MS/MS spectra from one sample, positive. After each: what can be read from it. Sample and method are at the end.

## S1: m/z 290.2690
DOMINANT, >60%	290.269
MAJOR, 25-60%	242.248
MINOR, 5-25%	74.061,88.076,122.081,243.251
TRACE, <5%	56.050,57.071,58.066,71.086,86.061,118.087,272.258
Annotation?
C16H36NO3+; most likely C16H35NO3 as [M+H]+. No structure assigned. Class: Organonitrogen compounds. Estimated probability 0.90. It comes off at 4.3 min.
Fragment ions: 56.050 C3H6N+; 57.071 C4H9+; 58.066 C3H8N+; 71.086 C5H11+; 74.061 C3H8NO+; 86.061 C4H8NO+; 88.076 C4H10NO+; 118.087 C5H12NO2+; 122.081 C4H12NO3+; 242.248 C15H32NO+; 272.258 C16H34NO2+; 290.269 precursor
Candidates for C16H35NO3 [M+H]+, with the chance of each: N,N-bis(2-hydroxyethyl)dodecan-1-amine oxide, CCCCCCCCCCCC[N+]([O-])(CCO)CCO (0.49); something else (0.51)

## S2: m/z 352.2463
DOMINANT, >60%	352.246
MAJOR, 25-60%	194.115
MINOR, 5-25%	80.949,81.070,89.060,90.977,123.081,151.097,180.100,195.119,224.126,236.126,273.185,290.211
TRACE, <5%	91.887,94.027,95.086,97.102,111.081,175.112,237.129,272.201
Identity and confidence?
Composition C18H35NNaO4+; not identified further. Another ion of the same compound would help confirm this. Estimated probability 0.94. It comes off at 4.3 min.
Fragment ions: 81.070 C6H9+; 94.027 C3H5NNaO+; 95.086 C7H11+; 97.102 C7H13+; 111.081 C7H11O+; 123.081 C8H11O+; 151.097 C6H15O4+; 175.112 C12H15O+; 180.100 C8H15NNaO2+; 194.115 C9H17NNaO2+; 224.126 C10H19NNaO3+; 236.126 C11H19NNaO3+; 352.246 precursor

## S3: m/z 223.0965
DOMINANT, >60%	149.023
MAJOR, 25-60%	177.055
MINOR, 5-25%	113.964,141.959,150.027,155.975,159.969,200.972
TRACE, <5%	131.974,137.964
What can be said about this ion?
C12H14O4, seen as [M+H]+; assigned to Diethyl phthalate, CCOC(=O)c1ccccc1C(=O)OCC. Class: Benzene and substituted derivatives. Estimated probability 0.95. It comes off at 4.4 min.
Fragment ions: 149.023 C8H5O3+; 177.055 C10H9O3+
Candidates for C12H14O4 [M+H]+, with the chance of each: Diethyl phthalate, CCOC(=O)c1ccccc1C(=O)OCC (0.95); something else (0.05)

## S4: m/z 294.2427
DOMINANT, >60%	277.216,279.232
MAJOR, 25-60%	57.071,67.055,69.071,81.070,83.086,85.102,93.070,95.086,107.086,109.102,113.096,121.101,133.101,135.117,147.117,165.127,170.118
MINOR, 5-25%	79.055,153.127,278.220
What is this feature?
Composition C18H32NO2+; not identified further. Estimated probability 1.00. It comes off at 4.4 min.
Fragment ions: 57.071 C4H9+; 67.055 C5H7+; 69.071 C5H9+; 79.055 C6H7+; 81.070 C6H9+; 83.086 C6H11+; 85.102 C6H13+; 93.070 C7H9+; 95.086 C7H11+; 107.086 C8H11+; 109.102 C8H13+; 113.096 C7H13O+; 121.101 C9H13+; 133.101 C10H13+; 135.117 C10H15+; 147.117 C11H15+; 153.127 C10H17O+; 165.127 C11H17O+; 170.118 C9H16NO2+; 277.216 C18H29O2+

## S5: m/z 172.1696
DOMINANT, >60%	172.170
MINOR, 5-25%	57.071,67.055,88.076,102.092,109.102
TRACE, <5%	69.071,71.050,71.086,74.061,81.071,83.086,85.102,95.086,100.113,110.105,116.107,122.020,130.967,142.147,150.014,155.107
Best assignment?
C10H22NO+; most likely C10H21NO as [M+H]+. No structure assigned. Estimated probability 0.96. It comes off at 4.4 min.
Fragment ions: 57.071 C4H9+; 67.055 C5H7+; 69.071 C5H9+; 71.050 C4H7O+; 71.086 C5H11+; 74.061 C3H8NO+; 81.071 C6H9+; 83.086 C6H11+; 85.102 C6H13+; 88.076 C4H10NO+; 95.086 C7H11+; 100.113 C6H14N+; 102.092 C5H12NO+; 109.102 C8H13+; 116.107 C6H14NO+; 172.170 precursor
Candidates for C10H21NO [M+H]+, with the chance of each: Decanamide, CCCCCCCCCC(N)=O (0.44); something else (0.56)

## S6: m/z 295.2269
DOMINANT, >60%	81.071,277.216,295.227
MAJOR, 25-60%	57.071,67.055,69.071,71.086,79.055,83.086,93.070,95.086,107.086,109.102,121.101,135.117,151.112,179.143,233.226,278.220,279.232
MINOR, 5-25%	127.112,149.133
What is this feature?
Composition C18H31O3+; not identified further. Estimated probability 1.00. It comes off at 4.4 min.
Fragment ions: 57.071 C4H9+; 67.055 C5H7+; 69.071 C5H9+; 71.086 C5H11+; 79.055 C6H7+; 81.071 C6H9+; 83.086 C6H11+; 93.070 C7H9+; 95.086 C7H11+; 107.086 C8H11+; 109.102 C8H13+; 121.101 C9H13+; 127.112 C8H15O+; 135.117 C10H15+; 149.133 C11H17+; 151.112 C10H15O+; 179.143 C12H19O+; 233.226 C17H29+; 277.216 C18H29O2+; 295.227 precursor

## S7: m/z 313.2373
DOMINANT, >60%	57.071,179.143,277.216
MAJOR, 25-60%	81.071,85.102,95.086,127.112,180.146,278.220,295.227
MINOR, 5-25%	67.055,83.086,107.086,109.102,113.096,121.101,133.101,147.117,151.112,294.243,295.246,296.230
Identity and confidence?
Composition C18H33O4+; not identified further. Estimated probability 1.00. It comes off at 4.5 min.
Fragment ions: 57.071 C4H9+; 67.055 C5H7+; 81.071 C6H9+; 83.086 C6H11+; 85.102 C6H13+; 95.086 C7H11+; 107.086 C8H11+; 109.102 C8H13+; 113.096 C7H13O+; 121.101 C9H13+; 127.112 C8H15O+; 133.101 C10H13+; 147.117 C11H15+; 151.112 C10H15O+; 179.143 C12H19O+; 277.216 C18H29O2+; 295.227 C18H31O3+

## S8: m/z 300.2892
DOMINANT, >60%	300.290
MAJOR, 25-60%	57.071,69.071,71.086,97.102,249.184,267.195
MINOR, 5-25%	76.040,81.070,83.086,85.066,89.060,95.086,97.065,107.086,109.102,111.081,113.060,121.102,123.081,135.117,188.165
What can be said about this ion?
Composition C18H38NO2+; not identified further. Estimated probability 0.94. It comes off at 4.5 min.
Fragment ions: 57.071 C4H9+; 69.071 C5H9+; 71.086 C5H11+; 76.040 C2H6NO2+; 81.070 C6H9+; 83.086 C6H11+; 85.066 C5H9O+; 95.086 C7H11+; 97.065 C6H9O+; 97.102 C7H13+; 107.086 C8H11+; 109.102 C8H13+; 111.081 C7H11O+; 113.060 C6H9O2+; 121.102 C9H13+; 123.081 C8H11O+; 135.117 C10H15+; 188.165 C10H22NO2+; 300.290 precursor

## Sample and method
MS platform: Q Exactive
Study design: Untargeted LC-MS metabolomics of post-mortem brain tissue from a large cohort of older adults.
Sample metadata: run type: blank
Title: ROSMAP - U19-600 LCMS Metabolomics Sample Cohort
